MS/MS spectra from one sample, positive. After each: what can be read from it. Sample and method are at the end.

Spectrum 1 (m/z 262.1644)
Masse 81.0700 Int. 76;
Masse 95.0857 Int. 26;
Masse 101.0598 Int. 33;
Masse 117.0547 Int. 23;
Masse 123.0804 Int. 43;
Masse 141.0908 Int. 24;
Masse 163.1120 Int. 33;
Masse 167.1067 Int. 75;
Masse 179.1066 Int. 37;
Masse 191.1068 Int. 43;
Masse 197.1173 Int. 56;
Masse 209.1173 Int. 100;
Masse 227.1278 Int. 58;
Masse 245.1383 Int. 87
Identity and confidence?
Ion formula C12H24NO5+; adduct and structure open. Estimated probability 1.00. tR 1.9 min.
Assigned peaks: 245.1383 C12H21O5+ (NH3 lost); 227.1278 C12H19O4+ (H2O + NH3 lost); 209.1173 C12H17O3+ (2 H2O + NH3 lost); 197.1173 C11H17O3+ (CH7NO2 lost); 191.1068 C12H15O2+ (H9NO3 lost); 179.1066 C11H15O2+ (CH9NO3 lost); 167.1067 C10H15O2+ (C2H9NO3 lost); 163.1120 C11H15O+ (CH9NO4 lost); 141.0908 C8H13O2+; 117.0547 C5H9O3+; 101.0598 C5H9O2+; 95.0857 C7H11+; 81.0700 C6H9+

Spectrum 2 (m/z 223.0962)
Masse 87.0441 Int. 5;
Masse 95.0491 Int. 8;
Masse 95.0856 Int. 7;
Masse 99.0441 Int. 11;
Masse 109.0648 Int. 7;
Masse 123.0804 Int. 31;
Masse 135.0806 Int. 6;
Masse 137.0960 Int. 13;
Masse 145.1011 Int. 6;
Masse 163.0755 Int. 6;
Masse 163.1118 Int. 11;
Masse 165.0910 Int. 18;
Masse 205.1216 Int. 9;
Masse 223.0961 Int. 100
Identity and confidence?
Ion formula probably C12H15O4+. Estimated probability 0.80. tR 1.9 min.
Assigned peaks: 223.0961 C12H15O4+ (precursor); 165.0910 C10H13O2+ (C2H2O2 lost); 163.0755 C10H11O2+ (C2H4O2 lost); 145.1011 C11H13+ (CH2O4 lost); 137.0960 C9H13O+ (C3H2O3 lost); 135.0806 C9H11O+ (C3H4O3 lost); 109.0648 C7H9O+; 99.0441 C5H7O2+; 95.0856 C7H11+; 95.0491 C6H7O+; 87.0441 C4H7O2+

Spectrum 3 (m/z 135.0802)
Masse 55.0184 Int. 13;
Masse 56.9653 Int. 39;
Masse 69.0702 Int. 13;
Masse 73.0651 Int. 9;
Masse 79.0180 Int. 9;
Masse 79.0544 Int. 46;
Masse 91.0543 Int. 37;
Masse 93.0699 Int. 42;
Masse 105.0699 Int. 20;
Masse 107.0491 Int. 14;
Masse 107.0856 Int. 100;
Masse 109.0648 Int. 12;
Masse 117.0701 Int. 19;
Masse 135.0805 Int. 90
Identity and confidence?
Ion formula C9H11O+; adduct and structure open. Estimated probability 1.00. tR 1.9 min.
Assigned peaks: 135.0805 C9H11O+ (precursor); 117.0701 C9H9+ (H2O lost); 109.0648 C7H9O+ (C2H2 lost); 107.0856 C8H11+ (CO lost); 107.0491 C7H7O+ (C2H4 lost); 105.0699 C8H9+ (CH2O lost); 93.0699 C7H9+ (C2H2O lost); 91.0543 C7H7+ (C2H4O lost); 79.0544 C6H7+ (C3H4O lost); 79.0180 C5H3O+ (C4H8 lost); 69.0702 C5H9+ (C4H2O lost); 55.0184 C3H3O+ (C6H8 lost)

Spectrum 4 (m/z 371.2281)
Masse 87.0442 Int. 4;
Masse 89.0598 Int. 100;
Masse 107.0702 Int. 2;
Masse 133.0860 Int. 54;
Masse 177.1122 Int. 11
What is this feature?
Octaethylene glycol, OCCOCCOCCOCCOCCOCCOCCOCCO; C16H34O9, [M+H]+. No standard was run. Likely class: Organooxygen compounds. Estimated probability 0.92. tR 1.9 min.
Possible structures for C16H34O9 [M+H]+ (probability): Octaethylene glycol, OCCOCCOCCOCCOCCOCCOCCOCCO 92%; not listed 8%
Assigned peaks: 177.1122 C8H17O4+ from *CCOCCOCCOCCO; 89.0598 C4H9O2+ from *CCOCCO; 87.0442 C4H7O2+

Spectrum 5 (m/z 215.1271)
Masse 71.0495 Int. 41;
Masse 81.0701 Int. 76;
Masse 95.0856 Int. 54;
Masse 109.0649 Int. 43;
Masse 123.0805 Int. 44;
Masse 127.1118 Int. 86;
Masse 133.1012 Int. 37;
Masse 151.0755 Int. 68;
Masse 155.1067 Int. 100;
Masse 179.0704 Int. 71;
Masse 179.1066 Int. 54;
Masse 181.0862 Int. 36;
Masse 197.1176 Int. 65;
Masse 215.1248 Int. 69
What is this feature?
Not annotated. tR 2.0 min.

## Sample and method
Species: Homo sapiens
MS platform: Q Exactive
Study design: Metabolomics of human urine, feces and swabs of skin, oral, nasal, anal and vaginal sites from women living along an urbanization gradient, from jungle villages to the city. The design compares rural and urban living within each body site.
Run details: clinical group: healthy; material: anal region; method: C18 positive ESI, Q Exactive; extract: ethanol-water (9:1)
Project: Amerindians UrbanizationGradient
